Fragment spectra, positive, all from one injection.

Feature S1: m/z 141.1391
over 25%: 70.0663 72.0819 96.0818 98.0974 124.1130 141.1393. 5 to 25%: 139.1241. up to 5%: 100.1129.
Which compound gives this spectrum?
C8H17N2+; most likely C8H16N2 as [M+H]+. No structure assigned. (p = 0.71). Retention time: 508 s.
Peak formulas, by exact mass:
- 70.0663: C4H8N+ (C4H9N lost)
- 72.0819: C4H10N+ (C4H7N lost)
- 96.0818: C6H10N+ (C2H7N lost)
- 98.0974: C6H12N+ (C2H5N lost)
- 100.1129: C6H14N+ (C2H3N lost)
- 124.1130: C8H14N+ (NH3 lost)
- 141.1393: C8H17N2+ precursor

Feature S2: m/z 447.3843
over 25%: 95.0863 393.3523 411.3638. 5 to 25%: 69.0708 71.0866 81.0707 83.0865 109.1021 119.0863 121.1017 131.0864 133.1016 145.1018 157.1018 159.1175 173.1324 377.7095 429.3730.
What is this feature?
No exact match. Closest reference: cholestan-6-oxo-3,5-diol (LMST01010126), CC(C)CCCC(C)C1CCC2C3CC(=O)C4(O)CC(O)CCC4(C)C3CCC12C ([M+H]+ 419.3520), shifted by +28.0313 (+C2H4). 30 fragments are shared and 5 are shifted. Likely C29H50O3, observed as [M+H]+. Treat the relationship as a lead only. Retention time: 438 s.
Peak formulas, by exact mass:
- 69.0708: C5H9+
- 71.0866: C5H11+
- 81.0707: C6H9+
- 83.0865: C6H11+
- 95.0863: C7H11+
- 109.1021: C8H13+
- 119.0863: C9H11+
- 131.0864: C10H11+
- 157.1018: C12H13+
- 159.1175: C12H15+
- 173.1324: C13H17+
- 393.3523: C29H45+ (3 H2O lost)
- 411.3638: C29H47O+ (2 H2O lost)
- 429.3730: C29H49O2+ (H2O lost)

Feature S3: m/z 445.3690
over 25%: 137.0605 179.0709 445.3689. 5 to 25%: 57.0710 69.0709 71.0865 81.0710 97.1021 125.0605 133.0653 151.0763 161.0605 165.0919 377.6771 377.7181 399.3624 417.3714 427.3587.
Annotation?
Ion formula C29H49O3+; adduct and structure open. Likely class: Prenol lipids. (p = 1.00). Retention time: 439 s.
Peak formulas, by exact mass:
- 57.0710: C4H9+
- 69.0709: C5H9+
- 71.0865: C5H11+
- 81.0710: C6H9+
- 97.1021: C7H13+
- 125.0605: C7H9O2+
- 133.0653: C9H9O+
- 137.0605: C8H9O2+
- 151.0763: C9H11O2+
- 161.0605: C10H9O2+
- 165.0919: C10H13O2+
- 179.0709: C10H11O3+
- 399.3624: C28H47O+ (CH2O2 lost)
- 417.3714: C28H49O2+ (CO lost)
- 427.3587: C29H47O2+ (H2O lost)
- 445.3689: C29H49O3+ precursor

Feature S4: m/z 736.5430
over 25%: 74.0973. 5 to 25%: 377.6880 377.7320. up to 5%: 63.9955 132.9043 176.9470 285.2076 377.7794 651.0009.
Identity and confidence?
Unassigned. Retention time: 492 s.

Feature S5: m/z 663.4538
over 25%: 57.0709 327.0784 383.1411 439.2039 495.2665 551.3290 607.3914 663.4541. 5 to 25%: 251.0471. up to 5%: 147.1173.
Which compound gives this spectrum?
Not annotated. Retention time: 490 s.

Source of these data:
Sample origin: Cerbera manghas
Instrument: Q Exactive
Preparation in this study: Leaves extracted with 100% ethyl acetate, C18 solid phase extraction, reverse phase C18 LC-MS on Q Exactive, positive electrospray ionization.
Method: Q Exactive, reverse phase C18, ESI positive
Material: leaves
Extract: ethyl acetate (100%)
Title: sdiv ecometabolomics toydataset
